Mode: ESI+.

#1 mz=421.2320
141.089 20 C6H14NaO2+
146.982 439 C2H5NaO4P+
184.073 26
203.044 73 C6H13NaO4P+
221.055 130 C6H15NaO5P+
321.143 340 C12H27NaO6P+
322.147 56
421.232 999 C18H39NaO7P+ precursor
Interpretation: The ion is C18H39NaO7P+. Class: Organic phosphoric acids and derivatives. Observed at 315 s.

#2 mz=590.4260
57.070 201 C4H9+
71.086 335 C5H11+
85.101 190 C6H13+
86.097 118
87.045 111 C4H7O2+
89.060 999
104.107 700
121.065 188 C8H9O+
133.086 672
147.083 128
165.093 137
177.112 204
184.076 224 C12H10NO+
247.205 178 C17H27O+
291.236 253
Interpretation: The ion is C31H60NO9+. Class: Phenol ethers. Observed at 317 s.

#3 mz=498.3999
57.070 206 C4H9+
71.086 190 C5H11+
73.065 59 C4H9O+
85.101 188 C6H13+
89.060 999 C4H9O2+
90.064 44
117.091 42 C6H13O2+
133.086 487 C6H13O3+
177.112 137 C8H17O4+
243.231 50 C15H31O2+
327.200 82 C14H31O8+
481.373 83 C25H53O8+ (loss of NH3)
Interpretation: Likely formula C25H52O8 ([M+NH4]+, ion C25H56NO8+). Class: Organooxygen compounds. Observed at 319 s.
Candidates for C25H52O8 [M+NH4]+, with the chance of each: 0.47 CCCCCCCCCCCOCCOCCOCCOCCOCCOCCOCCO; 0.53 none of these

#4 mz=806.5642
86.096 172 C5H12N+
125.000 46 C2H6O4P+
146.982 130
184.073 999 C5H15NO4P+
Interpretation: [M+H]+ of PC 38:6, C46H80NO8P. Observed at 319 s.

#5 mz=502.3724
57.070 143 C4H9+
71.086 248 C5H11+
85.101 146 C6H13+
89.060 755
121.065 292 C8H9O+
133.086 438
147.082 99
165.091 256 C10H13O2+
177.112 99
209.117 91 C12H17O3+
236.238 61 C16H30N+
247.205 142 C17H27O+
264.268 999 C18H34N+
265.271 203
291.231 177
359.206 217 C18H31O7+
360.211 60
485.348 98 C27H49O7+ (loss of NH3)
Interpretation: The ion is C27H52NO7+. Observed at 321 s.

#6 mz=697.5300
86.096 807 C5H12N+
146.982 688
184.073 967
514.460 999
515.462 417
638.451 619 C34H66NNaO6P+ (loss of C3H9N)
639.457 229
697.528 187 C37H75N2NaO6P+ precursor
Interpretation: The ion is C37H75N2NaO6P+. Class: Sphingolipids. Observed at 321 s.

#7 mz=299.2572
55.055 278 C4H7+
57.070 999 C4H9+
67.054 351 C5H7+
69.070 817 C5H9+
71.086 762 C5H11+
81.070 762 C6H9+
83.086 911 C6H11+
95.085 817 C7H11+
97.101 964 C7H13+
99.080 262 C6H11O+
109.101 572 C8H13+
111.117 451 C8H15+
121.101 280 C9H13+
123.117 359 C9H15+
141.127 304 C9H17O+
245.226 273 C18H29+ (loss of 3 H2O)
263.236 270 C18H31O+ (loss of 2 H2O)
299.257 493 C18H35O3+ precursor
Interpretation: The ion is C18H35O3+. Observed at 323 s.

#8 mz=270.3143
57.070 383 C4H9+
67.055 18
69.070 52 C5H9+
71.086 313 C5H11+
72.089 17
81.071 33
83.086 32 C6H11+
85.101 171 C6H13+
95.085 63
97.102 32 C7H13+
109.101 40
121.102 20
123.118 22
141.056 32
159.119 21
253.199 23
270.315 999 C18H40N+ precursor
Interpretation: The ion is C18H40N+. Class: Organonitrogen compounds. Observed at 325 s.

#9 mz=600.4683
57.070 282 C4H9+
71.086 225 C5H11+
73.065 75 C4H9O+
85.101 194 C6H13+
87.044 55
89.060 999 C4H9O2+
90.063 43
117.091 74 C6H13O2+
133.086 552 C6H13O3+
138.055 62
177.112 175 C8H17O4+
184.073 74
257.247 59 C16H33O2+
447.347 42
Interpretation: Putatively Polidocanol (C30H62O10, [M+NH4]+): C(C)CCCCCCCCCCOCCOCCOCCOCCOCCOCCOCCOCCOCCO Chain isomers are possible. (Organooxygen compounds). Observed at 325 s.

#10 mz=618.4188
57.070 115 C4H9+
71.086 274 C5H11+
73.029 999 C3H5O2+
85.101 165 C6H13+
87.044 104 C4H7O2+
89.060 430 C4H9O2+
104.107 101
121.065 206 C8H9O+
133.086 271 C6H13O3+
147.082 82
149.098 66
165.093 137
177.115 80
184.074 112 C12H10NO+
205.110 81
209.120 51
247.205 148 C17H27O+
291.230 193 C19H31O2+
Interpretation: Best ion formula, uncertain: C32H60NO10+. Observed at 329 s.

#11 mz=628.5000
57.070 209 C4H9+
71.086 258 C5H11+
73.066 74 C4H9O+
85.101 175 C6H13+
87.045 67 C4H7O2+
89.060 999 C4H9O2+
117.092 87 C6H13O2+
133.086 499 C6H13O3+
177.112 168 C8H17O4+
184.076 106
Interpretation: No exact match. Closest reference: Polidocanol, CCCCCCCCCCCCOCCOCCOCCOCCOCCOCCOCCOCCOCCO ([M+NH4]+ 600.4681), shifted by +28.0313 (+C2H4). So [M+NH4]+ of C32H66O10. Reads as C2H4 more (chain two carbons longer, or two methyls). The formula is firmer than the structure. Observed at 338 s.

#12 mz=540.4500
57.070 197 C4H9+
71.086 233 C5H11+
85.101 161 C6H13+
89.060 999
101.060 52 C5H9O2+
117.092 76 C6H13O2+
133.086 442
177.112 165
285.280 43 C18H37O2+
327.206 80
523.432 79
Interpretation: Likely formula C28H58O8 ([M+NH4]+, ion C28H62NO8+). Class: Organooxygen compounds. Observed at 339 s.
Candidates for C28H58O8 [M+NH4]+, with the chance of each: 0.48 CCCCCCCCCCCCCCOCCOCCOCCOCCOCCOCCOCCO; 0.52 none of these

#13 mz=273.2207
69.071 18 C5H9+
81.071 16 C6H9+
95.085 28 C7H11+
97.065 94 C6H9O+
107.087 19 C8H11+
109.102 17 C8H13+
111.080 64 C7H11O+
121.066 20 C8H9O+
123.082 18 C8H11O+
135.081 24 C9H11O+
145.103 21 C11H13+
149.096 39 C10H13O+
149.134 16
163.111 35 C11H15O+
177.164 24 C13H21+ (loss of C6H8O)
189.164 24 C14H21+ (loss of C5H8O)
201.164 72 C15H21+ (loss of C4H8O)
273.220 999 C19H29O+ precursor
Interpretation: Likely formula C19H28O ([M+H]+, ion C19H29O+). Observed at 339 s.

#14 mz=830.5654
57.070 48 C4H9+
67.054 63 C5H7+
69.070 45 C5H9+
71.073 42
81.070 79 C6H9+
86.096 579 C5H12N+
91.054 52 C7H7+
93.070 48 C7H9+
95.085 81 C7H11+
146.982 999 C2H5NaO4P+
184.073 297
647.500 119
648.504 55
649.515 79
Interpretation: Likely formula C46H82NO8P ([M+Na]+, ion C46H82NNaO8P+). Class: Glycerophospholipids. Observed at 340 s.

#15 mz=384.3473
57.070 284 C4H9+
69.070 320 C5H9+
71.086 201 C5H11+
81.070 220 C6H9+
83.086 362 C6H11+
95.085 241 C7H11+
97.101 386 C7H13+
109.101 158 C8H13+
111.117 213 C8H15+
114.091 144 C6H12NO+
121.101 160 C9H13+
135.117 222 C10H15+
149.132 143 C11H17+
184.073 200
303.303 247 C22H39+ (loss of CH7NO3)
321.314 290 C22H41O+ (loss of CH5NO2)
338.341 999 C22H44NO+ (loss of CH2O2)
339.344 283
Interpretation: Likely formula C23H45NO3 ([M+H]+, ion C23H46NO3+). Observed at 342 s.

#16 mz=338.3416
55.055 213 C4H7+
57.070 513 C4H9+
69.070 579 C5H9+
71.086 361 C5H11+
81.070 374 C6H9+
83.086 602 C6H11+
85.102 207 C6H13+
95.086 408 C7H11+
97.101 664 C7H13+
100.076 204 C5H10NO+
109.101 267 C8H13+
111.118 342 C8H15+
121.101 264 C9H13+
135.118 196
149.134 221
303.303 270 C22H39+ (loss of H2O + NH3)
321.320 382
338.341 999 C22H44NO+ precursor
Interpretation: The ion is C22H44NO+. Class: Fatty Acyls. Observed at 343 s.

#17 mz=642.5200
57.070 240 C4H9+
71.086 239 C5H11+
73.029 55 C3H5O2+
73.065 65 C4H9O+
85.101 213 C6H13+
87.044 81 C4H7O2+
89.060 999 C4H9O2+
97.102 57 C7H13+
117.092 91 C6H13O2+
133.086 646 C6H13O3+
177.114 181
262.256 66
Interpretation: Likely formula C33H68O10 ([M+NH4]+, ion C33H72NO10+). Class: Organooxygen compounds. Observed at 343 s.
Candidates for C33H68O10 [M+NH4]+, with the chance of each: 0.30 CCCCCCCCCCCCCCCOCCOCCOCCOCCOCCOCCOCCOCCOCCO; 0.70 none of these

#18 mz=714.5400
57.071 231 C4H9+
71.086 292 C5H11+
73.029 599 C3H5O2+
73.065 56 C4H9O+
81.070 49 C6H9+
83.086 40 C6H11+
85.102 206 C6H13+
86.097 94 C5H12N+
89.060 466
95.086 40 C7H11+
109.102 73 C8H13+
117.092 42 C6H13O2+
133.087 132
184.073 999 C5H15NO4P+
528.151 46
575.510 87
591.014 48
633.888 47
Interpretation: ether phosphatidylcholine; PC O-32:3; C40H76NO7P; [M+H]+. Observed at 346 s.

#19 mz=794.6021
86.096 157 C5H12N+
125.000 45 C2H6O4P+
146.982 103
184.073 999 C5H15NO4P+
185.077 49
Interpretation: Likely formula C46H84NO7P ([M+H]+, ion C46H85NO7P+). Class: Glycerophospholipids. Observed at 351 s.

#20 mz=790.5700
57.034 108 C3H5O+
57.070 285 C4H9+
71.073 46
71.086 258 C5H11+
85.101 185 C6H13+
86.096 642 C5H12N+
95.085 41 C7H11+
125.000 54
146.982 668 C2H5NaO4P+
184.073 999
185.077 59
607.505 108
731.497 143 C41H73NaO7P+ (loss of C3H9N)
732.503 74
Interpretation: The ion is C44H82NNaO7P+. Class: Glycerophospholipids. Observed at 353 s.

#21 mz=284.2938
55.055 55 C4H7+
57.071 94 C4H9+
59.050 30 C3H7O+
69.071 87 C5H9+
70.066 86 C4H8N+
71.086 22 C5H11+
83.086 80 C6H11+
84.081 97 C5H10N+
95.086 16 C7H11+
97.102 27 C7H13+
103.076 21
116.973 18
216.797 13
233.901 31
238.879 21
261.896 22
266.287 30
284.294 999 C18H38NO+ precursor
Interpretation: Likely formula C18H37NO ([M+H]+, ion C18H38NO+). Observed at 356 s.
Candidates for C18H37NO [M+H]+, with the chance of each: 0.18 N-octadecylidenehydroxylamine, CCCCCCCCCCCCCCCCCC=NO; 0.82 none of these

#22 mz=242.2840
57.071 13 C4H9+
71.013 7
71.086 17 C5H11+
142.159 116 C9H20N+
186.224 45
226.183 18
242.284 999 C16H36N+ precursor
Interpretation: The ion is C16H36N+. Class: Organonitrogen compounds. Observed at 357 s.

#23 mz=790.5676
57.034 135 C3H5O+
57.070 370 C4H9+
71.074 44
71.086 287 C5H11+
81.071 44 C6H9+
85.101 221 C6H13+
86.096 709 C5H12N+
95.085 57 C7H11+
125.001 43
146.982 767 C2H5NaO4P+
184.073 999
185.077 83
607.507 97
608.520 43
731.497 190 C41H73NaO7P+ (loss of C3H9N)
732.500 88
Interpretation: The ion is C44H82NNaO7P+. Class: Glycerophospholipids. Observed at 374 s.

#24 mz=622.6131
236.237 220 C16H30N+
252.273 103
264.243 52
264.268 999 C18H34N+
265.272 162
282.284 110
Interpretation: Likely formula C40H79NO3 ([M+H]+, ion C40H80NO3+). Class: Sphingolipids. Observed at 394 s.

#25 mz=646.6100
250.256 107
262.252 999 C18H32N+
263.256 192
264.268 357 C18H34N+
265.275 82
280.263 133 C18H34NO+
Interpretation: [M+H]+ of Cer 42:3;O2, C42H79NO3 (rule-based lipid annotation). Only the total of carbons and double bonds is known. Observed at 411 s.

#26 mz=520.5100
55.055 132 C4H7+
57.071 197 C4H9+
67.055 235 C5H7+
69.071 360 C5H9+
79.055 136 C6H7+
81.070 188 C6H9+
83.086 139 C6H11+
93.071 351 C7H9+
95.086 334 C7H11+
97.102 185 C7H13+
109.102 121 C8H13+
121.102 258 C9H13+
184.076 445
264.271 167 C18H34N+
280.263 999 C18H34NO+
502.498 740 C34H64NO+ (loss of H2O)
503.512 430
520.511 758 C34H66NO2+ precursor
Interpretation: Precursor ion composition C34H66NO2+; no structure assigned. Observed at 430 s.

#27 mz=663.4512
57.071 178
73.029 109
184.076 49
264.272 181
278.287 141
327.083 163
383.140 429 C22H24O4P+
384.151 111
439.204 593 C26H32O4P+
440.214 162
495.193 60
495.266 999 C30H40O4P+
496.269 383
497.276 55
551.329 480 C34H48O4P+
552.343 176
607.388 198 C38H56O4P+ (loss of C4H8)
608.407 111
Interpretation: Formula C42H63O4P, ion [M+H]+. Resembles Tris(2,4-di-tert-butylphenyl)phosphate (CC(C)(C)c1ccc(OP(=O)(Oc2ccc(C(C)(C)C)cc2C(C)(C)C)Oc2ccc(C(C)(C)C)cc2C(C)(C)C)c(C(C)(C)C)c1) but not peak for peak; possibly an isomer. (Organic phosphoric acids and derivatives). Observed at 435 s.

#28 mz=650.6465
252.268 96 C17H34N+
264.241 44
264.268 999 C18H34N+
265.272 185
282.279 108 C18H36NO+
Interpretation: Lipid: Cer 18:1;O2/24:0 (C42H83NO3, [M+H]+). Observed at 438 s.

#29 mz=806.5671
86.096 167 C5H12N+
125.000 51 C2H6O4P+
146.982 104
184.073 999 C5H15NO4P+
185.077 46
Interpretation: [M+H]+ of PC 38:6, C46H80NO8P. Observed at 462 s.

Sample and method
MS platform: Q Exactive
Method: C18 RP-UHPLC, positive mode, Q Exactive
Run type: blank
Study: ONR HumanStudy
Keywords: Sleep
